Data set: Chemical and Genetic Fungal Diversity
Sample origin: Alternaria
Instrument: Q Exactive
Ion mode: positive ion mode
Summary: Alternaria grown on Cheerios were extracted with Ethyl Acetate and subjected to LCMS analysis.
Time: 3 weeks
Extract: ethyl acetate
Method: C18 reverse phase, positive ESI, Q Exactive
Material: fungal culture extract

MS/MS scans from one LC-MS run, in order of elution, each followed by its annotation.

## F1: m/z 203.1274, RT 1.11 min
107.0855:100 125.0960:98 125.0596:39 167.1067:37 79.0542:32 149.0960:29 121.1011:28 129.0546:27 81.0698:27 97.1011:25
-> Ion C10H19O4+, likely [M+H]+ of C10H18O4; structure open. Confidence 0.92.
Peaks: 79.0542 = C6H7+ (C4H12O4 lost); 81.0698 = C6H9+ (C4H10O4 lost); 97.1011 = C7H13+ (C3H6O4 lost); 107.0855 = C8H11+ (C2H8O4 lost); 125.0596 = C7H9O2+ (C3H10O2 lost); 125.0960 = C8H13O+ (C2H6O3 lost); 129.0546 = C6H9O3+ (C4H10O lost); 149.0960 = C10H13O+ (3 H2O lost); 167.1067 = C10H15O2+ (2 H2O lost)

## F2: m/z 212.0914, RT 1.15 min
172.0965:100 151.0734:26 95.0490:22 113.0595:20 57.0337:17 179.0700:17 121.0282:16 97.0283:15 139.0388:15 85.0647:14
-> Composition C10H14NO4+; not identified further. Confidence 0.93.
Peaks: 57.0337 = C3H5O+ (C7H9NO3 lost); 85.0647 = C5H9O+ (C5H5NO3 lost); 95.0490 = C6H7O+ (C4H7NO3 lost); 97.0283 = C5H5O2+ (C5H9NO2 lost); 113.0595 = C6H9O2+ (C4H5NO2 lost); 121.0282 = C7H5O2+ (C3H9NO2 lost); 139.0388 = C7H7O3+ (C3H7NO lost)

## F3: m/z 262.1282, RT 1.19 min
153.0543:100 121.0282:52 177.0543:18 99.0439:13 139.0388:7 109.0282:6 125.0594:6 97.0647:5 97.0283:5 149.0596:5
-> Ion C11H20NO6+, likely [M+NH4]+ of C11H16O6; structure open. Confidence 0.95.
Peaks: 97.0283 = C5H5O2+ (C6H15NO4 lost); 97.0647 = C6H9O+ (C5H11NO5 lost); 99.0439 = C5H7O2+ (C6H13NO4 lost); 109.0282 = C6H5O2+ (C5H15NO4 lost); 121.0282 = C7H5O2+ (C4H15NO4 lost); 125.0594 = C7H9O2+ (C4H11NO4 lost); 139.0388 = C7H7O3+ (C4H13NO3 lost); 149.0596 = C9H9O2+ (C2H11NO4 lost); 153.0543 = C8H9O3+ (C3H11NO3 lost); 177.0543 = C10H9O3+ (CH11NO3 lost)

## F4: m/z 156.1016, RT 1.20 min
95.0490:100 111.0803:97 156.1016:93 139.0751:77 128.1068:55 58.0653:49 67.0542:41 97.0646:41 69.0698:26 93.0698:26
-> Composition C8H14NO2+; not identified further. Confidence 1.00.
Peaks: 67.0542 = C5H7+ (C3H7NO2 lost); 69.0698 = C5H9+ (C3H5NO2 lost); 93.0698 = C7H9+ (CH5NO2 lost); 95.0490 = C6H7O+ (C2H7NO lost); 97.0646 = C6H9O+ (C2H5NO lost); 111.0803 = C7H11O+ (CH3NO lost); 139.0751 = C8H11O2+ (NH3 lost); 156.1016 = precursor

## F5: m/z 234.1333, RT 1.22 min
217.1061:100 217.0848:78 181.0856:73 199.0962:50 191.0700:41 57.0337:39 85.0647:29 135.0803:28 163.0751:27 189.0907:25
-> Composition C10H20NO5+; not identified further. Confidence 0.96.
Peaks: 57.0337 = C3H5O+ (C7H15NO4 lost); 85.0647 = C5H9O+ (C5H11NO4 lost); 135.0803 = C9H11O+ (CH9NO4 lost); 163.0751 = C10H11O2+ (H9NO3 lost); 181.0856 = C10H13O3+ (2 H2O + NH3 lost); 199.0962 = C10H15O4+ (H2O + NH3 lost); 217.1061 = C10H17O5+ (NH3 lost)

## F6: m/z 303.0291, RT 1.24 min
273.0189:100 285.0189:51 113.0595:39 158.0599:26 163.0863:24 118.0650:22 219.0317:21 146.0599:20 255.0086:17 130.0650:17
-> Ion C12H13Cl2N2O3+, likely [M+H]+ of C12H12Cl2N2O3; structure open. Confidence 0.92.
Peaks: 113.0595 = C6H9O2+ (C6H4Cl2N2O lost); 118.0650 = C8H8N+ (C4H5Cl2NO3 lost); 130.0650 = C9H8N+ (C3H5Cl2NO3 lost); 146.0599 = C9H8NO+ (C3H5Cl2NO2 lost); 158.0599 = C10H8NO+ (C2H5Cl2NO2 lost); 163.0863 = C9H11N2O+ (C3H2Cl2O2 lost); 219.0317 = C11H8ClN2O+ (CH5ClO2 lost); 255.0086 = C11H9Cl2N2O+ (CH4O2 lost); 273.0189 = C11H11Cl2N2O2+ (CH2O lost); 285.0189 = C12H11Cl2N2O2+ (H2O lost)

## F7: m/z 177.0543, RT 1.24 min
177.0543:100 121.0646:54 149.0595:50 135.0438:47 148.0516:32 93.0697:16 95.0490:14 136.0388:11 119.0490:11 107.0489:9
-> Composition C10H9O3+; not identified further. Confidence 1.00. Possibly an in-source product of F3.
Peaks: 93.0697 = C7H9+ (C3O3 lost); 95.0490 = C6H7O+ (C4H2O2 lost); 107.0489 = C7H7O+ (C3H2O2 lost); 119.0490 = C8H7O+ (C2H2O2 lost); 121.0646 = C8H9O+ (C2O2 lost); 135.0438 = C8H7O2+ (C2H2O lost); 148.0516 = C9H8O2+•; 149.0595 = C9H9O2+ (CO lost); 177.0543 = precursor

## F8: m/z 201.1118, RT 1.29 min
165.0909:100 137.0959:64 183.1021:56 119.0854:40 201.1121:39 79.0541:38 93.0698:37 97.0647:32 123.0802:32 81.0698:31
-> Composition C10H17O4+; not identified further. Confidence 1.00.
Peaks: 79.0541 = C6H7+ (C4H10O4 lost); 81.0698 = C6H9+ (C4H8O4 lost); 93.0698 = C7H9+ (C3H8O4 lost); 97.0647 = C6H9O+ (C4H8O3 lost); 119.0854 = C9H11+ (CH6O4 lost); 123.0802 = C8H11O+ (C2H6O3 lost); 137.0959 = C9H13O+ (CH2O2 + H2O lost); 165.0909 = C10H13O2+ (2 H2O lost); 183.1021 = C10H15O3+ (H2O lost); 201.1121 = precursor

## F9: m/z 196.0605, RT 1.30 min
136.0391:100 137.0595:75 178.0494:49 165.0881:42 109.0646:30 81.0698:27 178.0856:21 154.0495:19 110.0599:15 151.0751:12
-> Ion C9H10NO4+, likely [M+H]+ of C9H9NO4; structure open. Confidence 0.98.
Peaks: 81.0698 = C6H9+ (C3HNO4 lost); 109.0646 = C7H9O+ (C2HNO3 lost); 110.0599 = C6H8NO+ (C3H2O3 lost); 136.0391 = C7H6NO2+ (C2H4O2 lost); 137.0595 = C8H9O2+ (CHNO2 lost); 154.0495 = C7H8NO3+ (C2H2O lost); 178.0494 = C9H8NO3+ (H2O lost)

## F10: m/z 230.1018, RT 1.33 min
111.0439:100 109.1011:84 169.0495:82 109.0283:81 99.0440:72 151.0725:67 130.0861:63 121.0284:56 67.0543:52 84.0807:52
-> Composition C10H16NO5+; not identified further. Confidence 1.00.
Peaks: 67.0543 = C5H7+ (C5H9NO5 lost); 99.0440 = C5H7O2+ (C5H9NO3 lost); 109.0283 = C6H5O2+ (C4H11NO3 lost); 109.1011 = C8H13+ (C2H3NO5 lost); 111.0439 = C6H7O2+ (C4H9NO3 lost); 121.0284 = C7H5O2+ (C3H11NO3 lost); 169.0495 = C8H9O4+ (C2H7NO lost)

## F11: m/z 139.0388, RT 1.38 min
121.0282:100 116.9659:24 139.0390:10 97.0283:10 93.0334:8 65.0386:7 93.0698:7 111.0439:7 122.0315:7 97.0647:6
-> Composition C7H7O3+; not identified further. Confidence 1.00.
Peaks: 65.0386 = C5H5+ (C2H2O3 lost); 93.0334 = C6H5O+ (CH2O2 lost); 97.0283 = C5H5O2+ (C2H2O lost); 111.0439 = C6H7O2+ (CO lost); 121.0282 = C7H5O2+ (H2O lost); 139.0390 = precursor

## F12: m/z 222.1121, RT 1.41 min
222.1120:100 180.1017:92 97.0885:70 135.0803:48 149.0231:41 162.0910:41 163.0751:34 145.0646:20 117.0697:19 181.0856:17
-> Composition C12H16NO3+; not identified further. Confidence 0.98.
Peaks: 117.0697 = C9H9+ (C3H7NO3 lost); 135.0803 = C9H11O+ (C3H5NO2 lost); 145.0646 = C10H9O+ (C2H7NO2 lost); 149.0231 = C8H5O3+ (C4H11N lost); 162.0910 = C10H12NO+ (C2H4O2 lost); 163.0751 = C10H11O2+ (C2H5NO lost); 180.1017 = C10H14NO2+ (C2H2O lost); 181.0856 = C10H13O3+ (C2H3N lost); 222.1120 = precursor

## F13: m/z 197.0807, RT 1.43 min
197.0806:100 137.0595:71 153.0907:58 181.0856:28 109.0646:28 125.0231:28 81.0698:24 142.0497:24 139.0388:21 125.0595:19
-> Ion C10H13O4+, likely [M+H]+ of C10H12O4; structure open. Confidence 0.92.
Peaks: 81.0698 = C6H9+ (C4H4O4 lost); 109.0646 = C7H9O+ (C3H4O3 lost); 125.0231 = C6H5O3+ (C4H8O lost); 125.0595 = C7H9O2+ (C3H4O2 lost); 137.0595 = C8H9O2+ (C2H4O2 lost); 139.0388 = C7H7O3+ (C3H6O lost); 153.0907 = C9H13O2+ (CO2 lost); 197.0806 = precursor

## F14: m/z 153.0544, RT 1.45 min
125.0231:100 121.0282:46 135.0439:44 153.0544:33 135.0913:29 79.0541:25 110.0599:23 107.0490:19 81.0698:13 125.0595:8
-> Composition C8H9O3+; not identified further. Possibly formed in the source. Confidence 1.00.
Peaks: 79.0541 = C6H7+ (C2H2O3 lost); 81.0698 = C6H9+ (C2O3 lost); 107.0490 = C7H7O+ (CH2O2 lost); 121.0282 = C7H5O2+ (CH4O lost); 125.0231 = C6H5O3+ (C2H4 lost); 125.0595 = C7H9O2+ (CO lost); 135.0439 = C8H7O2+ (H2O lost); 153.0544 = precursor

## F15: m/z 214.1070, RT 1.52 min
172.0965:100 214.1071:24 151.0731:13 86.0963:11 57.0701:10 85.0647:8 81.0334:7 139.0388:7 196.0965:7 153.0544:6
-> Composition C10H16NO4+; not identified further. Confidence 0.99.
Peaks: 57.0701 = C4H9+ (C6H7NO4 lost); 81.0334 = C5H5O+ (C5H11NO3 lost); 85.0647 = C5H9O+ (C5H7NO3 lost); 86.0963 = C5H12N+ (C5H4O4 lost); 139.0388 = C7H7O3+ (C3H9NO lost); 153.0544 = C8H9O3+ (C2H7NO lost); 172.0965 = C8H14NO3+ (C2H2O lost); 196.0965 = C10H14NO3+ (H2O lost); 214.1071 = precursor

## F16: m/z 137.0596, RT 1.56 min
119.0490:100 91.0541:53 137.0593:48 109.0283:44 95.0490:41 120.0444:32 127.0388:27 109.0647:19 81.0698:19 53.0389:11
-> Composition C8H9O2+; not identified further. Confidence 1.00.
Peaks: 53.0389 = C4H5+ (C4H4O2 lost); 81.0698 = C6H9+ (C2O2 lost); 91.0541 = C7H7+ (CH2O2 lost); 95.0490 = C6H7O+ (C2H2O lost); 109.0283 = C6H5O2+ (C2H4 lost); 109.0647 = C7H9O+ (CO lost); 119.0490 = C8H7O+ (H2O lost); 137.0593 = precursor

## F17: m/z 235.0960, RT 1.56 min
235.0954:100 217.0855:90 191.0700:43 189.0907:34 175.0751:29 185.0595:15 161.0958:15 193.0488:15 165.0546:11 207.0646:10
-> Ion C13H15O4+, likely [M+H]+ of C13H14O4; structure open. Confidence 0.82.
Peaks: 161.0958 = C11H13O+ (C2H2O3 lost); 165.0546 = C9H9O3+ (C4H6O lost); 175.0751 = C11H11O2+ (C2H4O2 lost); 185.0595 = C12H9O2+ (CH6O2 lost); 189.0907 = C12H13O2+ (CH2O2 lost); 191.0700 = C11H11O3+ (C2H4O lost); 193.0488 = C10H9O4+ (C3H6 lost); 207.0646 = C11H11O4+ (C2H4 lost); 217.0855 = C13H13O3+ (H2O lost); 235.0954 = precursor

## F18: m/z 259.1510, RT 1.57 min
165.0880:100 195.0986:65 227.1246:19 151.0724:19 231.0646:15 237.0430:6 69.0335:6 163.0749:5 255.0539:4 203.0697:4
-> Ion C9H19N6O3+, likely [M+H]+ of C9H18N6O3; structure open. Likely class: Triazines. Confidence 0.94.
Peaks: 69.0335 = C4H5O+ (C5H14N6O2 lost); 165.0880 = C6H9N6+ (C3H10O3 lost); 195.0986 = C7H11N6O+ (C2H8O2 lost); 227.1246 = C8H15N6O2+ (CH4O lost)
Candidates for C9H18N6O3 [M+H]+, with the chance of each: COCNc1nc(NCOC)nc(NCOC)n1: 0.45; COCNc1nc(N)nc(N(COC)COC)n1: 0.24; not listed: 0.31

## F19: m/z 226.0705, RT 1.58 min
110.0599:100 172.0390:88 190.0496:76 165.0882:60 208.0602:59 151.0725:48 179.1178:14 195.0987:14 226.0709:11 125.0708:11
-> Ion C10H12NO5+, likely [M+H]+ of C10H11NO5; structure open. Confidence 0.99.
Peaks: 110.0599 = C6H8NO+ (C4H4O4 lost); 172.0390 = C10H6NO2+ (3 H2O lost); 190.0496 = C10H8NO3+ (2 H2O lost); 208.0602 = C10H10NO4+ (H2O lost); 226.0709 = precursor
Candidates for C10H11NO5 [M+H]+, with the chance of each: O=C(O)CC(O)C(=O)Nc1ccccc1O (in silico): 0.07; O=C(CC(O)C(=O)O)Nc1ccccc1O (in silico): 0.03; not listed: 0.90

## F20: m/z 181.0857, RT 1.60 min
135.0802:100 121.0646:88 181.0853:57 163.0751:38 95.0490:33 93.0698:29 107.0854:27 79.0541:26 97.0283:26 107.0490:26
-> Composition C10H13O3+; not identified further. Confidence 1.00.
Peaks: 79.0541 = C6H7+ (C4H6O3 lost); 93.0698 = C7H9+ (C3H4O3 lost); 95.0490 = C6H7O+ (C4H6O2 lost); 97.0283 = C5H5O2+ (C5H8O lost); 107.0490 = C7H7O+ (C3H6O2 lost); 107.0854 = C8H11+ (C2H2O3 lost); 121.0646 = C8H9O+ (C2H4O2 lost); 135.0802 = C9H11O+ (CH2O2 lost); 163.0751 = C10H11O2+ (H2O lost); 181.0853 = precursor

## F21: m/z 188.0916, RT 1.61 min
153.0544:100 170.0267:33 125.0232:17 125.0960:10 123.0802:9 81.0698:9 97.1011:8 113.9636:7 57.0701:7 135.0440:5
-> Ion C8H14NO4+, likely [M+NH4]+ of C8H10O4; structure open. Likely class: Furans. Confidence 0.94.
Peaks: 57.0701 = C4H9+ (C4H5NO4 lost); 81.0698 = C6H9+ (C2H5NO4 lost); 97.1011 = C7H13+ (CHNO4 lost); 125.0232 = C6H5O3+ (C2H9NO lost); 135.0440 = C8H7O2+ (2 H2O + NH3 lost); 153.0544 = C8H9O3+ (H2O + NH3 lost)

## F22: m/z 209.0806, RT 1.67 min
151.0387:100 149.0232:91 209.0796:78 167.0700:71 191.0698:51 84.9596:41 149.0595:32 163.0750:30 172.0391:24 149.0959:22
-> The ion is best explained as C11H13O4+.
Peaks: 149.0232 = C8H5O3+ (C3H8O lost); 149.0595 = C9H9O2+ (C2H4O2 lost); 151.0387 = C8H7O3+ (C3H6O lost); 163.0750 = C10H11O2+ (CH2O2 lost); 167.0700 = C9H11O3+ (C2H2O lost); 191.0698 = C11H11O3+ (H2O lost); 209.0796 = precursor

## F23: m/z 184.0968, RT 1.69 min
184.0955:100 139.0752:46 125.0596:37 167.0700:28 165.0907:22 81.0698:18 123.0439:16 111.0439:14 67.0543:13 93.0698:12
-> Composition C9H14NO3+; not identified further. Confidence 1.00.
Peaks: 67.0543 = C5H7+ (C4H7NO3 lost); 81.0698 = C6H9+ (C3H5NO3 lost); 93.0698 = C7H9+ (C2H5NO3 lost); 111.0439 = C6H7O2+ (C3H7NO lost); 123.0439 = C7H7O2+ (C2H7NO lost); 125.0596 = C7H9O2+ (C2H5NO lost); 139.0752 = C8H11O2+ (CH3NO lost); 167.0700 = C9H11O3+ (NH3 lost); 184.0955 = precursor

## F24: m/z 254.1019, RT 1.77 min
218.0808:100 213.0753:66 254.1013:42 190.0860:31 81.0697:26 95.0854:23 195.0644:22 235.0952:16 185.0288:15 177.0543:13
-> Composition C12H16NO5+; not identified further. Confidence 0.98.
Peaks: 81.0697 = C6H9+ (C6H7NO5 lost); 95.0854 = C7H11+ (C5H5NO5 lost); 177.0543 = C10H9O3+ (C2H7NO2 lost); 190.0860 = C11H12NO2+ (CH2O2 + H2O lost); 195.0644 = C10H11O4+ (C2H5NO lost); 213.0753 = C10H13O5+ (C2H3N lost); 218.0808 = C12H12NO3+ (2 H2O lost); 254.1013 = precursor

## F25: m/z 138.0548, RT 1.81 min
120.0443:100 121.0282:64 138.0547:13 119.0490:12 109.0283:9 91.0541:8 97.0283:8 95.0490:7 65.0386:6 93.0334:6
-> Composition C7H8NO2+; not identified further. Confidence 1.00.
Peaks: 65.0386 = C5H5+ (C2H3NO2 lost); 93.0334 = C6H5O+ (CH3NO lost); 95.0490 = C6H7O+ (HNCO lost); 97.0283 = C5H5O2+ (C2H3N lost); 109.0283 = C6H5O2+ (CH3N lost); 120.0443 = C7H6NO+ (H2O lost); 121.0282 = C7H5O2+ (NH3 lost); 138.0547 = precursor

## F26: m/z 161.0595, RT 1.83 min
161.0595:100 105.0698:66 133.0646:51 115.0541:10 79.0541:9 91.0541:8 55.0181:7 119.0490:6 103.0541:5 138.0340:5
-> Composition C10H9O2+; not identified further. Confidence 1.00.
Peaks: 55.0181 = C3H3O+ (C7H6O lost); 79.0541 = C6H7+ (C4H2O2 lost); 91.0541 = C7H7+ (C3H2O2 lost); 103.0541 = C8H7+ (C2H2O2 lost); 105.0698 = C8H9+ (C2O2 lost); 115.0541 = C9H7+ (CH2O2 lost); 119.0490 = C8H7O+ (C2H2O lost); 133.0646 = C9H9O+ (CO lost); 161.0595 = precursor

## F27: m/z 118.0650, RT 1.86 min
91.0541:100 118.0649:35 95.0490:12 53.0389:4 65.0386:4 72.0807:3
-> Composition C8H8N+; not identified further. Confidence 1.00.
Peaks: 53.0389 = C4H5+ (C4H3N lost); 65.0386 = C5H5+ (C3H3N lost); 91.0541 = C7H7+ (HCN lost); 118.0649 = precursor

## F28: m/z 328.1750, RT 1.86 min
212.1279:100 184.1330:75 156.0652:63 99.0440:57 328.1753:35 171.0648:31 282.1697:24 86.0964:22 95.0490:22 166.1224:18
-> Ion C16H26NO6+, likely [M+H]+ of C16H25NO6; structure open. Confidence 0.85.
Peaks: 86.0964 = C5H12N+; 95.0490 = C6H7O+; 99.0440 = C5H7O2+; 156.0652 = C7H10NO3+ (C9H16O3 lost); 166.1224 = C10H16NO+ (C6H10O5 lost); 171.0648 = C8H11O4+ (C8H15NO2 lost); 184.1330 = C10H18NO2+ (C6H8O4 lost); 212.1279 = C11H18NO3+ (C5H8O3 lost); 282.1697 = C15H24NO4+ (CH2O2 lost); 328.1753 = precursor

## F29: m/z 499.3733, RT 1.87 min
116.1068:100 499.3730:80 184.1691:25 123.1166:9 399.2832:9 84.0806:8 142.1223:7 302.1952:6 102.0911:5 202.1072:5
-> Ion C27H51N2O6+, likely [M+H]+ of C27H50N2O6; structure open. Confidence 0.94.
Peaks: 84.0806 = C5H10N+; 102.0911 = C5H12NO+; 116.1068 = C6H14NO+; 123.1166 = C9H15+; 142.1223 = C8H16NO+; 184.1691 = C11H22NO+; 202.1072 = C9H16NO4+; 302.1952 = C15H28NO5+ (C12H23NO lost); 499.3730 = precursor

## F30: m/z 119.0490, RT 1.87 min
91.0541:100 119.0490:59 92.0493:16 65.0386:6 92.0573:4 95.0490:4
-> Composition C8H7O+; not identified further. Confidence 1.00.
Peaks: 65.0386 = C5H5+ (C3H2O lost); 91.0541 = C7H7+ (CO lost); 119.0490 = precursor

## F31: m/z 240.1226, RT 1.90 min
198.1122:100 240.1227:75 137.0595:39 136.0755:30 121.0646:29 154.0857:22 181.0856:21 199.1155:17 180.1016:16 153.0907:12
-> Composition C12H18NO4+; not identified further. Confidence 0.94.
Peaks: 121.0646 = C8H9O+ (C4H9NO3 lost); 136.0755 = C8H10NO+ (C4H8O3 lost); 137.0595 = C8H9O2+ (C4H9NO2 lost); 153.0907 = C9H13O2+ (C3H5NO2 lost); 154.0857 = C8H12NO2+ (C4H6O2 lost); 180.1016 = C10H14NO2+ (C2H4O2 lost); 181.0856 = C10H13O3+ (C2H5NO lost); 198.1122 = C10H16NO3+ (C2H2O lost); 240.1227 = precursor

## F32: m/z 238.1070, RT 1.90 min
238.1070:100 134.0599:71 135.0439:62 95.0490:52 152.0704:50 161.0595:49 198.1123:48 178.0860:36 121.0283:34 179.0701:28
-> Composition C12H16NO4+; not identified further. Confidence 0.99.
Peaks: 95.0490 = C6H7O+ (C6H9NO3 lost); 121.0283 = C7H5O2+ (C5H11NO2 lost); 134.0599 = C8H8NO+ (C4H8O3 lost); 135.0439 = C8H7O2+ (C4H9NO2 lost); 152.0704 = C8H10NO2+ (C4H6O2 lost); 161.0595 = C10H9O2+ (C2H7NO2 lost); 178.0860 = C10H12NO2+ (C2H4O2 lost); 179.0701 = C10H11O3+ (C2H5NO lost); 238.1070 = precursor

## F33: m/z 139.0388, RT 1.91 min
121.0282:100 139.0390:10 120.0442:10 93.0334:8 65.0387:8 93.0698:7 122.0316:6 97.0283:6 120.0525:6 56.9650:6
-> Composition C7H7O3+; not identified further. Confidence 1.00.
Peaks: 65.0387 = C5H5+ (C2H2O3 lost); 93.0334 = C6H5O+ (CH2O2 lost); 97.0283 = C5H5O2+ (C2H2O lost); 121.0282 = C7H5O2+ (H2O lost); 139.0390 = precursor

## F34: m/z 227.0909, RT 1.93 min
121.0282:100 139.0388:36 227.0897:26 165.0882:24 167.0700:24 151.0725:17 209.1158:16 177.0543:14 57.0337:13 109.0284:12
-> Ion C11H15O5+, likely [M+H]+ of C11H14O5; structure open. Confidence 0.91.
Peaks: 57.0337 = C3H5O+ (C8H10O4 lost); 109.0284 = C6H5O2+ (C5H10O3 lost); 121.0282 = C7H5O2+ (C4H10O3 lost); 139.0388 = C7H7O3+ (C4H8O2 lost); 167.0700 = C9H11O3+ (C2H4O2 lost); 177.0543 = C10H9O3+ (CH6O2 lost); 227.0897 = precursor

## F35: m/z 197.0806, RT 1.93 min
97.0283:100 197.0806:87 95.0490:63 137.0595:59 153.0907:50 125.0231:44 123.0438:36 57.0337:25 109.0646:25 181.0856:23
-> Composition C10H13O4+; not identified further. Confidence 1.00.
Peaks: 57.0337 = C3H5O+ (C7H8O3 lost); 95.0490 = C6H7O+ (C4H6O3 lost); 97.0283 = C5H5O2+ (C5H8O2 lost); 109.0646 = C7H9O+ (C3H4O3 lost); 123.0438 = C7H7O2+ (C3H6O2 lost); 125.0231 = C6H5O3+ (C4H8O lost); 137.0595 = C8H9O2+ (C2H4O2 lost); 153.0907 = C9H13O2+ (CO2 lost); 197.0806 = precursor

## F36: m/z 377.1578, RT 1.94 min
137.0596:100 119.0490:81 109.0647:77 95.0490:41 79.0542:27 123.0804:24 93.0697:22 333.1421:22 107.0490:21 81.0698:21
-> Composition C20H25O7+; not identified further. Confidence 0.99.
Peaks: 79.0542 = C6H7+; 81.0698 = C6H9+; 93.0697 = C7H9+; 95.0490 = C6H7O+; 107.0490 = C7H7O+; 109.0647 = C7H9O+; 119.0490 = C8H7O+; 123.0804 = C8H11O+; 137.0596 = C8H9O2+

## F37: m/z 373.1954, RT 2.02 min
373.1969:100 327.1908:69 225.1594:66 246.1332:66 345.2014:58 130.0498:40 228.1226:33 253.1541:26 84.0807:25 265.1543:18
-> Composition C17H29N2O7+; not identified further. Confidence 0.99.
Peaks: 84.0807 = C5H10N+; 130.0498 = C5H8NO3+; 225.1594 = C12H21N2O2+ (C5H8O5 lost); 228.1226 = C11H18NO4+ (C6H11NO3 lost); 246.1332 = C11H20NO5+ (C6H9NO2 lost); 253.1541 = C13H21N2O3+ (C4H8O4 lost); 265.1543 = C14H21N2O3+ (C3H8O4 lost); 327.1908 = C16H27N2O5+ (CH2O2 lost); 345.2014 = C16H29N2O6+ (CO lost); 373.1969 = precursor

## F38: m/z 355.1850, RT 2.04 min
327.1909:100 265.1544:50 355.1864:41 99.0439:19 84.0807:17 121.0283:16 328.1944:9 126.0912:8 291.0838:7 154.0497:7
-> Composition C17H27N2O6+; not identified further. Confidence 0.99.
Peaks: 84.0807 = C5H10N+; 99.0439 = C5H7O2+; 121.0283 = C7H5O2+; 126.0912 = C7H12NO+; 154.0497 = C7H8NO3+; 265.1544 = C14H21N2O3+ (C3H6O3 lost); 327.1909 = C16H27N2O5+ (CO lost); 355.1864 = precursor
